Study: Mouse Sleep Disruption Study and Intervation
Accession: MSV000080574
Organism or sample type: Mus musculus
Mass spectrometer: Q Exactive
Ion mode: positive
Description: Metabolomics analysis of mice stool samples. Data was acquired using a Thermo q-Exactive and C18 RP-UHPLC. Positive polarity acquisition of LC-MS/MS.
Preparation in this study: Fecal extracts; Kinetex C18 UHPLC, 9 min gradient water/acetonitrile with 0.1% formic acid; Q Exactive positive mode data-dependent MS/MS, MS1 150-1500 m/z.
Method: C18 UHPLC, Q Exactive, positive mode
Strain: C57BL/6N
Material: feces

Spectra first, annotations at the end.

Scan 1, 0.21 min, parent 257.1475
84.9598, 104
89.0598, 165 <C4H9O2+ loss of C6H13N2NaO2>
133.0862, 97 <C6H13O3+ loss of C4H9N2NaO>
140.0683, 999 <C5H11NNaO2+ loss of C5H11NO2>
216.9518, 69
232.9276, 176
234.9533, 38
239.1492, 78
250.9383, 96
257.1476, 126 <precursor>
Scan 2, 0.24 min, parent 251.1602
70.0655, 75 <C4H8N+ loss of C6H15NO5>
72.0811, 999 <C4H10N+ loss of C6H13NO5>
84.0810, 188 <C5H10N+ loss of C5H13NO5>
198.1126, 329 <C10H16NO3+ loss of 2 H2O + NH3>
215.1394, 192 <C10H19N2O3+ loss of 2 H2O>
216.1235, 350 <C10H18NO4+ loss of H2O + NH3>
232.9284, 73
233.1499, 148 <C10H21N2O4+ loss of H2O>
234.1338, 76 <C10H20NO5+ loss of NH3>
251.1603, 514 <precursor>
Scan 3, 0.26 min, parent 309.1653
84.0810, 999 <C5H10N+>
122.0714, 169
128.0707, 584 <C6H10NO2+ loss of C6H15NO5>
130.0864, 445
170.0636, 219
188.0742, 328
225.1237, 476 <C11H17N2O3+ loss of CH8O4>
273.1443, 327 <C12H21N2O5+ loss of 2 H2O>
291.1548, 227 <C12H23N2O6+ loss of H2O>
309.1660, 343 <precursor>
Scan 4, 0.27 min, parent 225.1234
72.0811, 199 <C4H10N+ loss of C7H7NO3>
74.0604, 110 <C3H8NO+ loss of C8H9NO2>
84.0810, 999 <C5H10N+ loss of C6H7NO3>
86.0966, 211 <C5H12N+ loss of C6H5NO3>
96.0445, 277 <C5H6NO+ loss of C6H11NO2>
112.1122, 259 <C7H14N+ loss of C4H3NO3>
129.1387, 134
130.0864, 524
206.1027, 192
225.1235, 478 <precursor>
Scan 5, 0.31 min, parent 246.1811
70.0655, 474 <C4H8N+ loss of C7H16N2O3>
72.0811, 958 <C4H10N+ loss of C7H14N2O3>
84.0810, 999 <C5H10N+ loss of C6H14N2O3>
86.0966, 365 <C5H12N+ loss of C6H12N2O3>
129.1023, 331 <C6H13N2O+ loss of C5H11NO2>
130.0865, 166
147.0765, 144 <C5H11N2O3+ loss of C6H13N>
147.1129, 235 <C6H15N2O2+ loss of C5H9NO>
148.0606, 234
246.1809, 235 <precursor>
Scan 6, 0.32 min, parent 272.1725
70.0655, 999 <C4H8N+>
84.0810, 531 <C5H10N+ loss of C6H12N4O3>
110.0714, 245 <C5H8N3+ loss of C6H14N2O3>
116.0707, 454 <C5H10NO2+ loss of C6H12N4O>
122.0714, 204 <C6H8N3+ loss of C5H14N2O3>
130.0865, 204
132.1020, 217 <C6H14NO2+ loss of C5H8N4O>
166.0978, 250 <C8H12N3O+ loss of C3H10N2O2>
175.1192, 403 <C6H15N4O2+ loss of C5H7NO>
272.1714, 859 <precursor>
Scan 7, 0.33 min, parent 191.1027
72.0811, 140 <C4H10N+ loss of C3H5NO4>
73.0287, 152 <C3H5O2+ loss of C4H10N2O2>
74.0604, 999 <C3H8NO+ loss of C4H7NO3>
84.0446, 138 <C4H6NO+ loss of C3H9NO3>
84.0810, 334 <C5H10N+ loss of C2H5NO4>
120.0656, 321
128.0707, 142 <C6H10NO2+ loss of CH5NO2>
130.0864, 147
146.0273, 167
173.0919, 140 <C7H13N2O3+ loss of H2O>
Scan 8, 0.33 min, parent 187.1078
70.0655, 999 <C4H8N+ loss of C4H7NO3>
71.0688, 46
72.0811, 138 <C4H10N+ loss of C4H5NO3>
84.0446, 50 <C4H6NO+ loss of C4H9NO2>
84.0809, 93 <C5H10N+ loss of C3H5NO3>
100.0757, 81 <C5H10NO+ loss of C3H5NO2>
116.0706, 406 <C5H10NO2+ loss of C3H5NO>
128.0706, 115 <C6H10NO2+ loss of C2H5NO>
142.0864, 57 <C7H12NO2+ loss of CH3NO>
187.1077, 226 <precursor>
Scan 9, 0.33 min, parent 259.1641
70.0655, 220 <C4H8N+ loss of C8H15NO4>
71.0495, 172 <C4H7O+ loss of C8H16N2O3>
84.0810, 999 <C5H10N+ loss of C7H13NO4>
86.0966, 279 <C5H12N+ loss of C7H11NO4>
104.1071, 214
116.0707, 112 <C5H10NO2+ loss of C7H13NO2>
129.1023, 351 <C6H13N2O+ loss of C6H10O3>
130.0864, 729
147.1129, 519 <C6H15N2O2+ loss of C6H8O2>
259.1652, 495 <precursor>
Scan 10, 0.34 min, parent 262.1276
72.0811, 637 <C4H10N+ loss of C7H10O6>
84.0810, 999 <C5H10N+ loss of C6H10O6>
114.0915, 365 <C6H12NO+ loss of C5H8O5>
118.0863, 373 <C5H12NO2+ loss of C6H8O4>
129.1023, 373
130.0864, 513
209.1287, 575
216.1232, 715 <C10H18NO4+ loss of CH2O2>
244.1173, 643 <C11H18NO5+ loss of H2O>
262.1276, 739 <precursor>
Scan 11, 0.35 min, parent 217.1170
70.0655, 365 <C4H8N+ loss of C5H9NO4>
72.0811, 58 <C4H10N+ loss of C5H7NO4>
74.0604, 381 <C3H8NO+ loss of C6H9NO3>
84.0810, 149 <C5H10N+ loss of C4H7NO4>
86.0966, 61 <C5H12N+ loss of C4H5NO4>
116.0707, 999 <C5H10NO2+ loss of C4H7NO2>
117.0741, 59
129.1023, 56 <C6H13N2O+ loss of C3H4O3>
199.1077, 58 <C9H15N2O3+ loss of H2O>
217.1172, 169 <precursor>
Scan 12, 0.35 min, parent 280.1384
72.0811, 236 <C4H10N+>
84.0809, 145 <C5H10N+ loss of C6H12O7>
118.0863, 237 <C5H12NO2+ loss of C6H10O5>
130.0863, 189
196.0969, 137 <C10H14NO3+ loss of CH8O4>
216.1233, 494 <C10H18NO4+ loss of CH2O2 + H2O>
234.1338, 116 <C10H20NO5+ loss of CH2O2>
244.1180, 442 <C11H18NO5+ loss of 2 H2O>
262.1284, 999 <C11H20NO6+ loss of H2O>
263.1317, 140
Scan 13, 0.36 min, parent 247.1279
72.0811, 999 <C4H10N+ loss of C6H9NO5>
84.0446, 93 <C4H6NO+ loss of C6H13NO4>
84.0809, 150 <C5H10N+ loss of C5H9NO5>
86.0966, 964 <C5H12N+ loss of C5H7NO5>
133.0608, 94 <C4H9N2O3+ loss of C6H10O2>
148.0605, 310 <C5H10NO4+ loss of C5H9NO>
183.1129, 129 <C9H15N2O2+ loss of CH2O2 + H2O>
228.1344, 87
229.1185, 84 <C10H17N2O4+ loss of H2O>
247.1292, 126 <precursor>
Scan 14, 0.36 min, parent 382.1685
72.0811, 264 <C4H10N+>
84.0810, 311 <C5H10N+>
86.0966, 297 <C5H12N+>
110.0714, 310
130.0864, 159
156.0770, 263
186.1126, 326 <C9H16NO3+ loss of C6H12O7>
214.1075, 168 <C10H16NO4+ loss of C5H12O6>
232.1181, 999 <C10H18NO5+ loss of C5H10O5>
297.1440, 160
Scan 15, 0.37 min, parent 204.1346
60.0449, 600 <C2H6NO+ loss of C6H12N2O2>
70.0655, 129 <C4H8N+ loss of C4H10N2O3>
71.0495, 93 <C4H7O+ loss of C4H11N3O2>
72.0811, 296 <C4H10N+ loss of C4H8N2O3>
84.0809, 103 <C5H10N+ loss of C3H8N2O3>
118.0863, 442 <C5H12NO2+ loss of C3H6N2O>
134.0812, 168 <C5H12NO3+ loss of C3H6N2>
158.1290, 368 <C7H16N3O+ loss of CH2O2>
159.1130, 365 <C7H15N2O2+ loss of CH3NO>
204.1346, 999 <precursor>
Scan 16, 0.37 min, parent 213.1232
70.0655, 999 <C4H8N+ loss of C6H9NO3>
71.0688, 43
72.0811, 11
84.0809, 28
110.0714, 13
116.0707, 270 <C5H10NO2+ loss of C5H7NO>
117.0741, 16
120.0808, 14
195.1123, 11
213.1235, 413 <precursor>
Scan 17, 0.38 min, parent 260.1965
84.0809, 999 <C5H10N+ loss of C7H16N2O3>
86.0966, 362 <C5H12N+ loss of C7H14N2O3>
129.1023, 223 <C6H13N2O+ loss of C6H13NO2>
130.0499, 70 <C5H8NO3+ loss of C7H18N2>
130.0864, 80
143.1180, 64 <C7H15N2O+ loss of C5H11NO2>
147.0765, 137 <C5H11N2O3+ loss of C7H15N>
147.1128, 145 <C6H15N2O2+ loss of C6H11NO>
243.1703, 113 <C12H23N2O3+ loss of NH3>
260.1967, 226 <precursor>
Scan 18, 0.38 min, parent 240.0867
55.0548, 103 <C4H7+ loss of C7H7NO5>
59.0497, 19
83.0493, 42 <C5H7O+ loss of C6H7NO4>
84.0809, 15
101.0598, 225 <C5H9O2+ loss of C6H5NO3>
112.0393, 44 <C5H6NO2+ loss of C6H8O3>
136.0759, 21
140.0343, 999 <C6H6NO3+ loss of C5H8O2>
141.0378, 69
240.0861, 59 <precursor>
Scan 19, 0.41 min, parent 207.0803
56.0500, 161 <C3H6N+ loss of C4H9NO3S>
102.0550, 81 <C4H8NO2+ loss of C3H7NOS>
104.0529, 488 <C4H10NS+ loss of C3H5NO3>
111.0442, 241 <C6H7O2+ loss of CH8N2OS>
113.0710, 869 <C5H9N2O+ loss of C2H6O2S>
133.0318, 515 <C5H9O2S+ loss of C2H6N2O>
150.0585, 999 <C5H12NO2S+ loss of C2H3NO>
159.0766, 509 <C6H11N2O3+ loss of CH4S>
160.0792, 88
161.0742, 122 <C6H13N2OS+ loss of CH2O2>
Scan 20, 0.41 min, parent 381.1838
84.0810, 553 <C5H10N+>
86.0966, 853 <C5H12N+>
129.1023, 222 <C6H13N2O+>
130.0864, 270
132.1020, 783 <C6H14NO2+>
147.1129, 239 <C6H15N2O2+>
207.1130, 245 <C11H15N2O2+ loss of C4H14O7>
232.1183, 367 <C10H18NO5+ loss of C5H11NO4>
297.1441, 999 <C14H21N2O5+ loss of CH8O4>
345.1665, 272 <C15H25N2O7+ loss of 2 H2O>

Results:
1 (257.1475): Ion formula C10H22N2NaO4+; adduct and structure open. Estimated probability 0.96.
2 (251.1602): Ion C10H23N2O5+, likely [M+H]+ of C10H22N2O5; structure open. Likely class: Organooxygen compounds.
Chance of each structure for C10H22N2O5 [M+H]+: NCCCCNCC(=O)C(O)C(O)C(O)CO (in silico), p=0.05; NCCCCNC1C(O)OC(CO)C(O)C1O (in silico), p=0.04; NCCCCNCC1(O)OC(CO)C(O)C1O (in silico), p=0.04; NCCCCNC(C=O)C(O)C(O)C(O)CO (in silico), p=0.03; none of these, p=0.84
3 (309.1653): Tentative: fructosyl-lysine (C12H24N2O7, [M+H]+), NC(CCCCNCC(=O)C(O)C(O)C(O)CO)C(=O)O, or a close isomer.
4 (225.1234): Ion formula C11H17N2O3+; adduct and structure open. Likely class: Carboxylic acids and derivatives.
Chance of each structure: 2-amino-6-(3-hydroxypyridin-1-ium-1-yl)hexanoic acid, NC(CCCC[n+]1cccc(O)c1)C(=O)O as [M]+, p=0.09; NC(CCCCN=Cc1ccco1)C(=O)O as [M+H]+ (in silico), p=0.03; none of these, p=0.88
5 (246.1811): Ion C11H24N3O3+, likely [M+H]+ of C11H23N3O3; structure open. Likely class: Carboxylic acids and derivatives.
Chance of each structure for C11H23N3O3 [M+H]+: Valyllysine, CC(C)C(N)C(=O)NC(CCCCN)C(=O)O, p=0.39; Lysylvaline, CC(C)C(NC(=O)C(N)CCCCN)C(=O)O, p=0.05; none of these, p=0.56
6 (272.1725): Ion C11H22N5O3+, likely [M+H]+ of C11H21N5O3; structure open. Likely class: Carboxylic acids and derivatives.
Chance of each structure for C11H21N5O3 [M+H]+: NC(N)=NCCCC(N)C(=O)N1CCCC1C(=O)O, p=0.10; Prolylarginine, N=C(N)NCCCC(NC(=O)C1CCCN1)C(=O)O, p=0.04; none of these, p=0.86
7 (191.1027): Ion C7H15N2O4+, likely [M+H]+ of C7H14N2O4; structure open. Likely class: Carboxylic acids and derivatives.
Chance of each structure for C7H14N2O4 [M+H]+: alanyl-threonine, CC(N)C(=O)NC(C(=O)O)C(C)O, p=0.41; none of these, p=0.59
8 (187.1078): Ion C8H15N2O3+, likely [M+H]+ of C8H14N2O3; structure open. Likely class: Carboxylic acids and derivatives.
Chance of each structure for C8H14N2O3 [M+H]+: Alanyl-proline, CC(N)C(=O)N1CCCC1C(=O)O, p=0.47; 1-[2-(methylamino)acetyl]pyrrolidine-2-carboxylic acid, CNCC(=O)N1CCCC1C(=O)O, p=0.04; none of these, p=0.49
9 (259.1641): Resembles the [M+H]+ spectrum of Lys-C4:0 (CCCC(=O)NC(CCCCN)C(=O)O, m/z 217.1547); the precursor differs by +C2H2O. Ion C12H23N2O4+, neutral C12H22N2O4. Treat the relationship as a lead only.
10 (262.1276): Ion formula C11H20NO6+; adduct and structure open. Likely class: Carboxylic acids and derivatives. Estimated probability 0.99.
11 (217.1170): Ion C9H17N2O4+, likely [M+H]+ of C9H16N2O4; structure open. Likely class: Carboxylic acids and derivatives.
Chance of each structure for C9H16N2O4 [M+H]+: H-thr-pro-oh, CC(O)C(N)C(=O)N1CCCC1C(=O)O, p=0.46; none of these, p=0.54
12 (280.1384): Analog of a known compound (CC(C)(C)C(N)C(=O)OCC(=O)C(O)C(O)C(O)CO); mass difference -14.0157, -CH2. Ion C11H22NO7+, neutral C11H21NO7. The scaffold is a hypothesis.
13 (247.1279): Ion C10H19N2O5+, likely [M+H]+ of C10H18N2O5; structure open. Likely class: Carboxylic acids and derivatives. Estimated probability 0.97.
Chance of each structure for C10H18N2O5 [M+H]+: Val-Glu, CC(C)C(N)C(=O)NC(CCC(=O)O)C(=O)O, p=0.30; gamma-glutamylvaline, CC(C)C(NC(=O)CCC(N)C(=O)O)C(=O)O, p=0.04; none of these, p=0.66
14 (382.1685): Ion C15H28NO10+, likely [M+H]+ of C15H27NO10; structure open.
15 (204.1346): Ion C8H18N3O3+, likely [M+H]+ of C8H17N3O3; structure open.
16 (213.1232): Ion formula C10H17N2O3+; adduct and structure open. Likely class: Carboxylic acids and derivatives. Estimated probability 1.00.
17 (260.1965): Ion formula C12H26N3O3+; adduct and structure open. Likely class: Carboxylic acids and derivatives. Estimated probability 1.00.
18 (240.0867): Ion C11H14NO5+, likely [M+H]+ of C11H13NO5; structure open.
19 (207.0803): Putatively Glycyl-dl-methionine (C7H14N2O3S, [M+H]+): CSCCC(NC(=O)CN)C(=O)O. Compound class: Organic acids and derivatives / Carboxylic acids and derivatives.
20 (381.1838): Ion C15H29N2O9+, likely [M+H]+ of C15H28N2O9; structure open. Estimated probability 0.91.
